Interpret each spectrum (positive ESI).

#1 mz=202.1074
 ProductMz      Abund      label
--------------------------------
  125.0599        999 C7H9O2+ (loss of C2H7NO2)
  167.0705        676 C9H11O3+ (loss of H2O + NH3)
  185.0815        644 C9H13O4+ (loss of NH3)
  120.0576        329  C8H8O+•
  139.0755        177 C8H11O2+ (loss of CH5NO2)
  149.0599        160 C9H9O2+ (loss of 2 H2O + NH3)
  202.1070         89 precursor
  121.0649         85 C8H9O+ (loss of CH7NO3)
  111.0806         65 C7H11O+ (loss of C2H5NO3)
   97.0649         57   C6H9O+
  167.1071         42
  142.0865         32
  111.0443         32
  110.0605         30
   83.0492         28
   79.0545         24
  138.0913         24
  123.0804         22
   99.0441         22
  170.0816         22
  184.0974         21
  128.0708         21
ID: The ion is C9H16NO4+. RT 2.6 min.

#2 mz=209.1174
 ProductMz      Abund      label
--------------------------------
  149.0963        999 C10H13O+ (loss of C2H4O2)
   89.0599        624
  167.1069        388 C10H15O2+ (loss of C2H2O)
  123.0805        261 C8H11O+ (loss of C4H6O2)
  125.0963        248 C8H13O+ (loss of C4H4O2)
  133.0861        179
  105.0700        133    C8H9+
  131.0857        128 C10H11+ (loss of C2H6O3)
  103.0755        114 C5H11O2+
  209.1178        103 precursor
  151.0967         99
  107.0856         76   C8H11+
   93.0701         50    C7H9+
  121.1013         48 C9H13+ (loss of C3H4O3)
  109.0649         39
  107.0703         32
  163.0754         31
  191.1040         28
  151.0767         27
   79.0546         24
  121.0650         24
  135.0802         23
ID: The ion is C12H17O3+. RT 2.6 min.

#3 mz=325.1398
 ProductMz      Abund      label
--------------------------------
  325.1396        999 precursor
  307.1290        629 C15H19N2O5+ (loss of H2O)
  308.1162        219
  279.1342        214 C14H19N2O4+ (loss of CH2O2)
  289.1167        169
  114.0913        168 C6H12NO+
  261.1223        158
  262.1071        138 C14H16NO4+ (loss of CH5NO2)
  307.0923        137
  290.1035        137 C15H16NO5+ (loss of H2O + NH3)
  124.0760        133 C7H10NO+
  280.1197        116
  173.0964        102 C12H13O+
  265.1176        100 C13H17N2O4+ (loss of C2H4O2)
  140.0708         99 C7H10NO2+
  218.1182         90 C13H16NO2+
  293.1129         80 C14H17N2O5+ (loss of CH4O)
  190.1233         67 C12H16NO+
  219.1022         66 C13H15O3+
  191.1074         66 C12H15O2+
  119.0863         64   C9H11+
  201.0919         62 C13H13O2+
ID: The ion is C15H21N2O6+. RT 2.6 min.

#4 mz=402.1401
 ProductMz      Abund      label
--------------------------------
  367.1032        999 C17H19O9+ (loss of H2O + NH3)
  321.0973        822 C16H17O7+ (loss of CH7NO3)
  349.0919        739 C17H17O8+ (loss of 2 H2O + NH3)
  349.1290        570
  385.1118        534
  339.1071        517 C16H19O8+ (loss of CH5NO2)
  303.0871        444 C16H15O6+ (loss of CH9NO4)
  367.1401        420
  114.0914        400
  331.0810        346 C17H15O7+ (loss of H9NO3)
  275.0920        329 C15H15O5+
  331.1184        298
  303.1241        277
  293.1025        252 C15H17O6+
  321.1338        228
  259.0961        219 C15H15O4+
  285.1129        212
  257.0812        203 C15H13O4+
  275.1281        200 C16H19O4+
  231.1019        198 C14H15O3+
  247.0968        186 C14H15O4+
  215.1068        180 C14H15O2+
ID: The ion is C17H24NO10+. RT 2.5 min.

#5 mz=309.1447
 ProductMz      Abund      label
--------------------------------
  309.1455        999 precursor
  291.1342        403 C15H19N2O4+ (loss of H2O)
  291.0981        231
  292.1205        123
  263.1411         95
  246.1119         76 C14H16NO3+ (loss of CH5NO2)
  274.1075         71 C15H16NO4+ (loss of H2O + NH3)
  264.1219         68
  273.1210         59
  263.1029         58 C13H15N2O4+ (loss of C2H6O)
  119.0858         53   C9H11+
  203.1074         52 C13H15O2+
  124.0759         51 C7H10NO+
  114.0917         50 C6H12NO+
  248.1282         47 C14H18NO3+ (loss of CH3NO2)
  136.0758         46 C8H10NO+
  105.0700         45    C8H9+
  273.0867         45
  292.0830         45
  204.1020         44 C12H14NO2+
  133.1015         42  C10H13+
  202.1234         42 C13H16NO+
ID: The ion is C15H21N2O5+. RT 2.5 min.

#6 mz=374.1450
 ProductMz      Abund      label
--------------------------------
  339.1082        999 C16H19O8+ (loss of H2O + NH3)
  321.0972        728 C16H17O7+ (loss of 2 H2O + NH3)
  293.1023        595 C15H17O6+ (loss of CH7NO3)
  275.0918        430 C15H15O5+ (loss of CH9NO4)
  357.1177        390 C16H21O9+ (loss of NH3)
  114.0914        360
  321.1333        288
  247.0972        274 C14H15O4+
  311.1136        260 C15H19O7+ (loss of CH5NO2)
  339.0707        253
  303.1229        247
  303.0868        238 C16H15O6+ (loss of H9NO3)
  231.1022        205 C14H15O3+
  339.1442        187
  275.1274        184
  201.0919        173 C13H13O2+
  229.0864        166 C14H13O3+
  205.0862        165 C12H13O3+
  311.0764        164 C14H15O8+ (loss of C2H9NO)
  219.1020        162 C13H15O3+
  265.1082        145 C14H17O5+
  321.0593        145
ID: The ion is C16H24NO9+. RT 2.6 min.

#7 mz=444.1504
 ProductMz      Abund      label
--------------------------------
  409.1145        999 C19H21O10+ (loss of H2O + NH3)
  391.1001        754
  114.0916        647
  363.1084        637 C18H19O8+ (loss of CH7NO3)
  345.0974        504 C18H17O7+ (loss of CH9NO4)
  427.1230        426 C19H23O11+ (loss of NH3)
  317.1023        329 C17H17O6+
  381.1201        315
  271.0964        270 C16H15O4+
  299.0918        270 C17H15O5+
  391.1416        269
  373.0874        264
  327.0872        246 C18H15O6+
  345.1333        228
  373.1280        225
  327.1241        210
  227.1070        196 C15H15O2+
  363.1465        179
  409.0746        176
  299.1276        172 C18H19O4+
  335.1125        167 C17H19O7+
  255.1018        164 C16H15O3+
ID: The ion is C19H26NO11+. RT 2.6 min.

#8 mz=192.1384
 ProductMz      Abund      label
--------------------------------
  119.0493        999 C8H7O+ from *C(=O)c1cccc(C)c1
  192.1384        910 precursor
  114.0915        220
  100.0758         55 C5H10NO+ from *C(=O)N(CC)CC
  109.0649         28 C7H9O+ (loss of C5H9N)
  174.0913         25
   91.0543         25 C7H7+ from *c1cccc(C)c1
ID: Neutral formula C12H17NO ([M+H]+); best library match DEET, SMILES CCN(CC)C(=O)c1cccc(C)c1. RT 2.6 min.

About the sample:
Source given for the study: environmental samples
Instrument: Q Exactive
Study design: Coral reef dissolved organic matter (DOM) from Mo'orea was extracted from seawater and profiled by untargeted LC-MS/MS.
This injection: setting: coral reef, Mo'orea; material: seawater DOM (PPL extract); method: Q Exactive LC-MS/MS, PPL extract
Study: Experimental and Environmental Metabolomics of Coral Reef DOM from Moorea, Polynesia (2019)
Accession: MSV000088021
